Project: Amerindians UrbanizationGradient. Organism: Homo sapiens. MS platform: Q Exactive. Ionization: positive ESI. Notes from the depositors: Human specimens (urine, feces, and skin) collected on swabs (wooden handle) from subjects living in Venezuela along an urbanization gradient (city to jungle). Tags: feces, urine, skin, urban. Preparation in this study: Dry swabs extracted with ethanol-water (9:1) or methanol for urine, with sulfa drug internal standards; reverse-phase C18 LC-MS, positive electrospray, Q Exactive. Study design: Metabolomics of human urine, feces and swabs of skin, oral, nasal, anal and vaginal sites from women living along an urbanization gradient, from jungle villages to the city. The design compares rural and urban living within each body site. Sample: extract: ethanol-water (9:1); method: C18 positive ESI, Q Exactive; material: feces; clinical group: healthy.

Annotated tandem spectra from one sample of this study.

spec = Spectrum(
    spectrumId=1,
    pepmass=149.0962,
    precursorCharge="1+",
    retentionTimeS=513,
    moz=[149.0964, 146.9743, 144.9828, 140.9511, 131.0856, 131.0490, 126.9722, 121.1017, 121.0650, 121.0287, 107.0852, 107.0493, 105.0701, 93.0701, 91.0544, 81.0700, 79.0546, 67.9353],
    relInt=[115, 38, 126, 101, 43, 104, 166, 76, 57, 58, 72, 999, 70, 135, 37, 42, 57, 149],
    ion=["C10H13O+ precursor", "", "", "", "C10H11+ loss of H2O", "", "", "", "C8H9O+ loss of C2H4", "", "C8H11+ loss of C2H2O", "C7H7O+ loss of C3H6", "C8H9+ loss of C2H4O", "C7H9+ loss of C3H4O", "", "C6H9+ loss of C4H4O", "C6H7+ loss of C4H6O", ""]
)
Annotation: Ion formula C10H13O+; adduct and structure open. Estimated probability 1.00.

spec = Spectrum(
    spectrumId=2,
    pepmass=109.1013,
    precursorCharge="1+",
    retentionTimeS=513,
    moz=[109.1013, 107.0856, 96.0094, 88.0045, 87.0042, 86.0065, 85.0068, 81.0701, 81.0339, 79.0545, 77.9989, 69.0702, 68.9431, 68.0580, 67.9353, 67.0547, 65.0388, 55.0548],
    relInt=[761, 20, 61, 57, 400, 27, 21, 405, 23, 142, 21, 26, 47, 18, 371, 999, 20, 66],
    ion=["C8H13+ precursor", "", "", "", "", "", "", "C6H9+ loss of C2H4", "", "C6H7+ loss of C2H6", "", "", "", "", "", "C5H7+ loss of C3H6", "", "C4H7+ loss of C4H6"]
)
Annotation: Ion formula C8H13+; adduct and structure open. Estimated probability 0.98.
Ranked candidates for C8H12 [M+H]+: 4-Vinylcyclohexene, C=CC1CC=CCC1: 0.06 | 1,3-Octadiene, C1=CCCCCC=C1: 0.04 | none of these: 0.90

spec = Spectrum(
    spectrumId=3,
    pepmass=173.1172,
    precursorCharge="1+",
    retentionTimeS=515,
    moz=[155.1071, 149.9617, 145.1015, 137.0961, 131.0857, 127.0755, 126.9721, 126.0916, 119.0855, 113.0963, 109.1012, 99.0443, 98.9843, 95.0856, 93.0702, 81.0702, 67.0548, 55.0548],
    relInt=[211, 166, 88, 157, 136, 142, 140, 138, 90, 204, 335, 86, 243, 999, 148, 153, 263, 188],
    ion=["C9H15O2+ loss of H2O", "", "", "C9H13O+ loss of 2 H2O", "", "C7H11O2+ loss of C2H6O", "", "", "C9H11+ loss of 3 H2O", "C7H13O+ loss of C2H4O2", "C8H13+ loss of CH2O2 + H2O", "C5H7O2+ loss of C4H10O", "", "C7H11+ loss of C2H6O3", "C7H9+ loss of C2H8O3", "C6H9+ loss of C3H8O3", "C5H7+", "C4H7+"]
)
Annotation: Ion formula C9H17O3+; adduct and structure open. Estimated probability 0.99.

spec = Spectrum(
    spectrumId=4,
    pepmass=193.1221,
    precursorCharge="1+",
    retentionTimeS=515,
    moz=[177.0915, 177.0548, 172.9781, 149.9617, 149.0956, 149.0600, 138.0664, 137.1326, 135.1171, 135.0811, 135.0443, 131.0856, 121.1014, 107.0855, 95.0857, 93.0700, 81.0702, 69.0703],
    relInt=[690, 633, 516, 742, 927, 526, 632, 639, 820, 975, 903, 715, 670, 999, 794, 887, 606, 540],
    ion=["C11H13O2+ loss of CH4", "", "", "", "C10H13O+ loss of C2H4O", "C9H9O2+ loss of C3H8", "", "C10H17+ loss of C2O2", "", "C9H11O+ loss of C3H6O", "C8H7O2+ loss of C4H10", "C10H11+ loss of C2H6O2", "", "C8H11+ loss of C4H6O2", "C7H11+ loss of C5H6O2", "C7H9+", "C6H9+", "C5H9+"]
)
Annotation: Ion formula C12H17O2+; adduct and structure open. Estimated probability 0.95.

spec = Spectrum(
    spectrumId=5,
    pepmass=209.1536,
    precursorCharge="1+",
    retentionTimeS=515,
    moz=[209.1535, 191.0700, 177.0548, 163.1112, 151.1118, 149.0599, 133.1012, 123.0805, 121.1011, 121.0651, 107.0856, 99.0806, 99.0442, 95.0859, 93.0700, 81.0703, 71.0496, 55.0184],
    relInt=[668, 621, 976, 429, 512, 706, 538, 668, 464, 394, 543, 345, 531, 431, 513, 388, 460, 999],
    ion=["C13H21O2+ precursor", "", "", "C11H15O+ loss of C2H6O", "C10H15O+ loss of C3H6O", "", "", "", "", "C8H9O+ loss of C5H12O", "C8H11+", "C6H11O+", "C5H7O2+", "C7H11+", "C7H9+", "C6H9+", "C4H7O+", "C3H3O+"]
)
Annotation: Ion formula C13H21O2+; adduct and structure open. Estimated probability 1.00.
